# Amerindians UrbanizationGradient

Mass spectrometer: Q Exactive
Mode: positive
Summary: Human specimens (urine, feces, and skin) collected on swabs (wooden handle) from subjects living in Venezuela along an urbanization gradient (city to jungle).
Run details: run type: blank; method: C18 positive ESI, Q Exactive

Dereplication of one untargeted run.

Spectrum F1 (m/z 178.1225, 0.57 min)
178.1226:999[C11H16NO+ precursor] 119.0491:482[C8H7O+] 58.0656:195[C3H8N+] 91.0542:115[C7H7+] 131.9742:55 172.9523:35 113.9637:30 128.9508:29 149.9849:22 146.9613:21 155.9746:17 59.0734:17
Interpretation: The ion is C11H16NO+. (p = 0.99).
Possible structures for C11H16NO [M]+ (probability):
- (2-formylphenyl)methyl-trimethylazanium, C[N+](C)(C)Cc1ccccc1C=O: 0.30
- (3-formylphenyl)methyl-trimethylazanium, C[N+](C)(C)Cc1cccc(C=O)c1: 0.27
- trimethyl(phenacyl)azanium, C[N+](C)(C)CC(=O)c1ccccc1: 0.10
- (4-formylphenyl)methyl-trimethylazanium, C[N+](C)(C)Cc1ccc(C=O)cc1: 0.08
- something else: 0.25

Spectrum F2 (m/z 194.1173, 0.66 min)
194.1174:999[C11H16NO2+ precursor] 135.0440:474[C8H7O2+] 58.0656:134 170.9734:63 141.9700:48 89.0597:47 105.0699:38[C8H9+] 161.0598:38 93.0698:36[C7H9+] 188.9240:34 133.0648:33[C9H9O+] 107.0489:33[C7H7O+] 133.1010:31[C10H13+] 142.9778:31 95.0853:27[C7H11+] 135.0802:26[C9H11O+] 153.0544:17 135.1171:17
Interpretation: The ion is C11H16NO2+. (p = 0.98)

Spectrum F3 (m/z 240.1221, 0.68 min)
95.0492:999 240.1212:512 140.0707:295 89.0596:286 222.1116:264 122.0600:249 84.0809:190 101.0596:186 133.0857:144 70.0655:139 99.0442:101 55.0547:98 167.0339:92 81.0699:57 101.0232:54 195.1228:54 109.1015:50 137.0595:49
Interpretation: No confident match or formula.

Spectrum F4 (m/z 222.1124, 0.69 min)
222.1122:999[C12H16NO3+ precursor] 119.0492:491[C8H7O+] 178.1225:482[C11H16NO+] 58.0656:457[C3H8N+] 95.0491:221[C6H7O+] 176.1068:192[C11H14NO+] 91.0541:156[C7H7+] 135.0444:130[C8H7O2+] 163.0384:108[C9H7O3+] 120.0804:92[C8H10N+] 101.0595:70[C5H9O2+] 84.0807:68[C5H10N+] 163.0752:63[C10H11O2+] 70.0653:40[C4H8N+] 176.9809:39 59.0734:37 158.0961:37[C11H12N+] 199.9966:36
Interpretation: The ion is C12H16NO3+. (p = 1.00)

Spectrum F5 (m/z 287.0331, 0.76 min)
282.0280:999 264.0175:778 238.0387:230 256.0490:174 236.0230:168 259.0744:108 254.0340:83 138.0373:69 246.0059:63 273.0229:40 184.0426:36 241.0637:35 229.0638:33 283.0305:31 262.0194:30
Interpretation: Unassigned.

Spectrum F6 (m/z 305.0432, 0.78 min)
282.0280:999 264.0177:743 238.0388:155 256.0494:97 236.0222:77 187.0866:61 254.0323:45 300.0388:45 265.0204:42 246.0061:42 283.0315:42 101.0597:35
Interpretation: No annotation.

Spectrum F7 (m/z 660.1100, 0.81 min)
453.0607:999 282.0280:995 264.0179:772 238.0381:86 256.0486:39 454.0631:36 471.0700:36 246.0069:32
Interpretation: Unknown.

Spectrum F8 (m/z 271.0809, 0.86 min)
165.0548:999[C9H9O3+] 230.0427:967[C9H10O7+•] 139.0387:719[C7H7O3+] 127.0390:662[C6H7O3+] 235.0603:658[C12H11O5+] 226.0455:629 115.0391:619[C5H7O3+] 183.0648:615[C9H11O4+] 207.0651:532[C11H11O4+] 225.0761:526[C11H13O5+] 253.0708:472[C12H13O6+] 179.0705:467[C10H11O3+] 193.0491:437[C10H9O4+] 151.0390:304[C8H7O3+] 148.1122:269 192.9109:257 101.0234:247[C4H5O3+] 153.0547:244[C8H9O3+]
Interpretation: C12H15O7+ fits the precursor and fragments; [M+H]+ of C12H14O7. Structure not assigned.

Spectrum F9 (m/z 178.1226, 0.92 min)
178.1227:999[C11H16NO+ precursor] 119.0492:462[C8H7O+] 58.0656:198[C3H8N+] 91.0543:130[C7H7+] 59.0735:17 172.9526:15
Interpretation: The ion is C11H16NO+. Class: Benzene and substituted derivatives. (p = 1.00).
Possible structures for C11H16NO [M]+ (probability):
- (3-formylphenyl)methyl-trimethylazanium, C[N+](C)(C)Cc1cccc(C=O)c1: 0.15
- (2-formylphenyl)methyl-trimethylazanium, C[N+](C)(C)Cc1ccccc1C=O: 0.15
- trimethyl(phenacyl)azanium, C[N+](C)(C)CC(=O)c1ccccc1: 0.15
- (4-formylphenyl)methyl-trimethylazanium, C[N+](C)(C)Cc1ccc(C=O)cc1: 0.04
- something else: 0.51

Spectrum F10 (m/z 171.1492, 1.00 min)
171.1494:999[C9H19N2O+ precursor] 89.0711:762[C3H9N2O+] 148.9772:676 72.0448:573[C3H6NO+] 88.9527:355 55.0548:330[C4H7+] 83.0857:318[C6H11+] 130.9665:292 97.1013:240[C7H13+] 84.9599:142 107.0857:140[C8H11+] 125.0960:134[C8H13O+] 125.9610:126 111.0443:124 139.0392:114 69.0704:106[C5H9+] 107.9506:104 97.0650:99[C6H9O+]
Interpretation: The ion is C9H19N2O+. (p = 0.96).
Possible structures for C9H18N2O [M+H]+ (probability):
- 3-Cyclohexyl-1,1-dimethylurea, CN(C)C(=O)NC1CCCCC1: 0.36
- something else: 0.64

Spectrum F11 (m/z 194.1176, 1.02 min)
194.1177:999[C11H16NO2+ precursor] 135.0441:510[C8H7O2+] 58.0656:159[C3H8N+] 170.9728:65 107.0492:43[C7H7O+] 142.9784:34 89.0598:34 135.0805:33[C9H11O+] 133.1012:31[C10H13+] 105.0699:30[C8H9+] 107.0855:28[C8H11+] 177.0553:26 109.9589:24
Interpretation: The ion is C11H16NO2+. (p = 0.95)

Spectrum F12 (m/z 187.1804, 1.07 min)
86.0966:999[C5H12N+] 187.1806:638[C10H23N2O+ precursor] 170.1541:460[C10H20NO+] 103.1230:101[C5H15N2+] 85.0649:85[C5H9O+] 57.0704:67[C4H9+] 114.0914:62[C6H12NO+]
Interpretation: The ion is C10H23N2O+. (p = 1.00)

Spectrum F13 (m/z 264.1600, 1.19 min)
264.1590:999[C15H22NO3+ precursor] 164.1070:605[C10H14NO+] 101.0600:174[C5H9O2+] 55.0547:127[C4H7+] 246.2065:121 86.0965:114[C5H12N+] 84.0808:44[C5H10N+] 84.9594:40 99.0439:38[C5H7O2+] 121.0880:38 231.0758:37 242.9350:31 220.2107:28 86.9491:26
Interpretation: The ion is C15H22NO3+. (p = 1.00)

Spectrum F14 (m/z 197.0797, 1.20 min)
151.0392:999[C8H7O3+] 179.0703:452[C10H11O3+] 174.9848:436 125.0599:367[C7H9O2+] 93.0698:308[C7H9+] 73.0287:281[C3H5O2+] 113.9637:244 172.9527:230 179.1060:229 137.0596:225[C8H9O2+] 197.0802:202[C10H13O4+ precursor] 109.0649:182[C7H9O+] 151.1118:161 137.0959:153 95.0856:143[C7H11+] 133.1011:143 109.1011:139[C8H13+] 81.0700:132[C6H9+]
Interpretation: Likely formula C10H12O4 ([M+H]+, ion C10H13O4+). Class: Organooxygen compounds. (p = 0.95).
Possible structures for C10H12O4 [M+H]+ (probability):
- beta-Hydroxypropiovanillone, COc1cc(C(=O)CCO)ccc1O: 0.10
- something else: 0.90

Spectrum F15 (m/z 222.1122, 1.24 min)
222.1122:999[C12H16NO3+ precursor] 178.1225:483[C11H16NO+] 58.0656:481[C3H8N+] 119.0492:477[C8H7O+] 91.0544:159[C7H7+] 163.0390:137[C9H7O3+] 135.0436:120[C8H7O2+] 199.9959:90 176.9802:74 195.0011:52 121.1009:32[C9H13+] 90.9767:30 59.0733:27 56.9653:27 81.0699:25[C6H9+] 163.0750:21[C10H11O2+] 119.0857:21[C9H11+] 85.0650:21[C5H9O+]
Interpretation: The ion is C12H16NO3+. (p = 1.00).
Possible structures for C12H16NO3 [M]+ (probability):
- C[N+](C)(C)CC(=O)c1ccc(C(=O)O)cc1 (in silico): 0.10
- C[N+](C)(C)C(C(=O)O)C(=O)c1ccccc1 (in silico): 0.10
- something else: 0.80

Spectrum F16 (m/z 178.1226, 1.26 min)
178.1227:999[C11H16NO+ precursor] 119.0492:451[C8H7O+] 58.0656:192[C3H8N+] 91.0543:111[C7H7+] 59.0734:16 172.9525:14
Interpretation: The ion is C11H16NO+. Possibly formed in the source. (p = 1.00)

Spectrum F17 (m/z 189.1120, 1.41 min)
97.1013:999[C7H13+] 125.0961:978[C8H13O+] 83.0856:330[C6H11+] 189.1120:300[C9H17O4+ precursor] 107.0854:292[C8H11+] 55.0548:285[C4H7+] 165.9821:235 88.9527:215 84.9599:182 69.0338:154[C4H5O+] 81.0700:133[C6H9+] 137.9864:131 121.9664:77 67.0545:77[C5H7+] 135.0803:75[C9H11O+] 162.0547:71 166.9808:64 93.0697:61[C7H9+]
Interpretation: The ion is C9H17O4+. (p = 1.00)

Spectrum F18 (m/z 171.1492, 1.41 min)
171.1492:999[C9H19N2O+ precursor] 89.0710:772[C3H9N2O+] 148.9771:575 72.0447:445[C3H6NO+] 88.9527:366 83.0856:321[C6H11+] 55.0548:301[C4H7+] 130.9664:263 97.1012:258[C7H13+] 125.0961:148[C8H13O+] 107.0855:135[C8H11+] 84.9598:128 125.9610:123 107.9505:112 148.0181:110 139.0390:110 106.9632:104 69.0702:84[C5H9+]
Interpretation: The ion is C9H19N2O+. (p = 0.96).
Possible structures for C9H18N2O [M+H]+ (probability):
- 3-Cyclohexyl-1,1-dimethylurea, CN(C)C(=O)NC1CCCCC1: 0.36
- something else: 0.64

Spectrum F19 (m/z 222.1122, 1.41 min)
222.1125:999[C12H16NO3+ precursor] 119.0492:514[C8H7O+] 178.1225:514[C11H16NO+] 58.0656:475[C3H8N+] 171.1253:209 135.0444:168[C8H7O2+] 91.0541:151[C7H7+] 199.9968:118 122.0961:118[C8H12N+] 163.0390:113[C9H7O3+] 176.9807:89 202.1063:41 81.0698:33[C6H9+] 95.0852:31[C7H11+] 90.9766:30 140.1430:30 111.9683:29 57.0704:28[C4H9+]
Interpretation: The ion is C12H16NO3+. (p = 1.00).
Possible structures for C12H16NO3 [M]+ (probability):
- C[N+](C)(C)CC(=O)c1ccc(C(=O)O)cc1 (in silico): 0.10
- C[N+](C)(C)C(C(=O)O)C(=O)c1ccccc1 (in silico): 0.10
- something else: 0.80

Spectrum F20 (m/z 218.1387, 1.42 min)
154.1225:999[C9H16NO+] 172.1332:954[C9H18NO2+] 172.9526:757 194.9435:672 154.9413:202 190.9627:196 109.1012:168[C8H13+] 183.1013:160[C10H15O3+] 195.9676:66 200.1281:57[C10H18NO3+] 56.0501:55[C3H6N+] 136.9312:53 173.1367:48 125.0962:40[C8H13O+] 218.1373:39[C10H20NO4+ precursor] 72.0810:39 93.0700:38 95.0485:38
Interpretation: The ion is C10H20NO4+. (p = 0.95)

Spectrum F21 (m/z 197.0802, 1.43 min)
151.0390:999[C8H7O3+] 93.0700:386[C7H9+] 179.0698:366[C10H11O3+] 73.0286:341[C3H5O2+] 125.0599:310[C7H9O2+] 137.0597:309[C8H9O2+] 174.9850:299 172.9519:245 179.1059:210 109.0648:197[C7H9O+] 113.9636:180 133.1010:169 197.0801:164[C10H13O4+ precursor] 137.0961:161 131.9741:159 70.0655:157 81.0700:153[C6H9+] 151.0752:152[C9H11O2+]
Interpretation: Best formula C10H12O4 as [M+H]+; not identified further.

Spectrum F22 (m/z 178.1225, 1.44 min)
178.1226:999[C11H16NO+ precursor] 119.0492:460[C8H7O+] 58.0656:174[C3H8N+] 91.0542:116[C7H7+]
Interpretation: The ion is C11H16NO+. Possibly formed in the source. (p = 1.00)

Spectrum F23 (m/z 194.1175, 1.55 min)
194.1176:999[C11H16NO2+ precursor] 135.0440:512[C8H7O2+] 58.0656:143[C3H8N+] 89.0596:55 170.9729:39 141.9704:25 136.0473:23 135.0803:22[C9H11O+] 59.0495:22[C3H7O+] 70.0654:21[C4H8N+] 149.0596:21[C9H9O2+] 105.0699:21[C8H9+] 133.1011:21[C10H13+] 142.9785:20 109.9586:20
Interpretation: The ion is C11H16NO2+. (p = 1.00).
Possible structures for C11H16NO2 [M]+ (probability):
- (4-carboxyphenyl)methyl-trimethylazanium, C[N+](C)(C)Cc1ccc(C(=O)O)cc1: 0.15
- something else: 0.85

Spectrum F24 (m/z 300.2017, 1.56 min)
89.0598:999[C4H9O2+ (*CCOCCO)] 133.0859:568[C6H13O3+ (*CCOCCOCCO)] 283.1747:416[C12H27O7+] 177.1125:164 84.0810:91 142.0865:87 116.0707:80 86.0965:71 70.0655:71 81.0700:37
Interpretation: C12H26O7, seen as [M+NH4]+; assigned to Hexaethylene glycol, OCCOCCOCCOCCOCCOCCO. (p = 0.92).
Possible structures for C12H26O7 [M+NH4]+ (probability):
- Hexaethylene glycol, OCCOCCOCCOCCOCCOCCO: 0.92
- something else: 0.08

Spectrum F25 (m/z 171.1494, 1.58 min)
171.1492:999[C9H19N2O+ precursor] 89.0710:746[C3H9N2O+] 148.9771:590 72.0447:513[C3H6NO+] 88.9527:457 83.0857:289[C6H11+] 55.0547:276[C4H7+] 130.9664:274 97.1012:273[C7H13+] 125.9611:153 125.0958:151[C8H13O+] 106.9631:134 107.0857:128[C8H11+] 148.0183:117 97.0075:98 111.0440:94 84.9599:89 89.9398:87
Interpretation: The ion is C9H19N2O+. (p = 0.96).
Possible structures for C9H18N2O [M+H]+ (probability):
- 3-Cyclohexyl-1,1-dimethylurea, CN(C)C(=O)NC1CCCCC1: 0.36
- something else: 0.64

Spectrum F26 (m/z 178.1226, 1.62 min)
178.1226:999[C11H16NO+ precursor] 119.0492:475[C8H7O+] 58.0656:176[C3H8N+] 91.0542:111[C7H7+] 59.0734:15
Interpretation: The ion is C11H16NO+. (p = 1.00).
Possible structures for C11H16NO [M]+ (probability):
- (3-formylphenyl)methyl-trimethylazanium, C[N+](C)(C)Cc1cccc(C=O)c1: 0.31
- (2-formylphenyl)methyl-trimethylazanium, C[N+](C)(C)Cc1ccccc1C=O: 0.27
- trimethyl(phenacyl)azanium, C[N+](C)(C)CC(=O)c1ccccc1: 0.16
- (4-formylphenyl)methyl-trimethylazanium, C[N+](C)(C)Cc1ccc(C=O)cc1: 0.04
- something else: 0.22

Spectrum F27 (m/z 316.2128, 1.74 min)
102.0914:999[C5H12NO+] 316.2114:416[C16H30NO5+ precursor] 123.1168:224[C9H15+] 81.0700:54[C6H9+] 62.0605:49[C2H8NO+] 84.0809:49[C5H10N+] 128.1069:41[C7H14NO+] 116.0707:41[C5H10NO2+] 115.0390:36
Interpretation: Likely formula C16H29NO5 ([M+H]+, ion C16H30NO5+). (p = 0.90).
Possible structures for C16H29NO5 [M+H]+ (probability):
- COC(=O)CCC(=O)OCCN1C(C)(C)CC(O)CC1(C)C: 0.11
- CC1(C)CC(OC(=O)CCCC(=O)O)CC(C)(C)N1CCO (in silico): 0.03
- COC(=O)CCC(=O)OC1CC(C)(C)N(CCO)C(C)(C)C1 (in silico): 0.03
- something else: 0.83

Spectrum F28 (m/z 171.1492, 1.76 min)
171.1492:999[C9H19N2O+ precursor] 89.0710:787[C3H9N2O+] 148.9771:620 72.0447:565[C3H6NO+] 88.9526:494 55.0548:374[C4H7+] 83.0858:334[C6H11+] 97.1012:305[C7H13+] 130.9665:240 107.0856:153[C8H11+] 106.9632:149 125.0961:141[C8H13O+] 125.9611:141 148.0181:140 107.9503:120 69.0702:104[C5H9+] 84.9599:93 79.0543:93[C6H7+]
Interpretation: The ion is C9H19N2O+. (p = 0.96).
Possible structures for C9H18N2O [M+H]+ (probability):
- 3-Cyclohexyl-1,1-dimethylurea, CN(C)C(=O)NC1CCCCC1: 0.36
- something else: 0.64

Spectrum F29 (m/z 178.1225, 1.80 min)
178.1226:999[C11H16NO+ precursor] 119.0492:465[C8H7O+] 58.0656:200[C3H8N+] 91.0542:112[C7H7+] 59.0734:17 120.0522:14
Interpretation: The ion is C11H16NO+. Class: Benzene and substituted derivatives. (p = 1.00).
Possible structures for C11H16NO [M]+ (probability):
- (3-formylphenyl)methyl-trimethylazanium, C[N+](C)(C)Cc1cccc(C=O)c1: 0.15
- (2-formylphenyl)methyl-trimethylazanium, C[N+](C)(C)Cc1ccccc1C=O: 0.15
- trimethyl(phenacyl)azanium, C[N+](C)(C)CC(=O)c1ccccc1: 0.15
- (4-formylphenyl)methyl-trimethylazanium, C[N+](C)(C)Cc1ccc(C=O)cc1: 0.04
- something else: 0.51
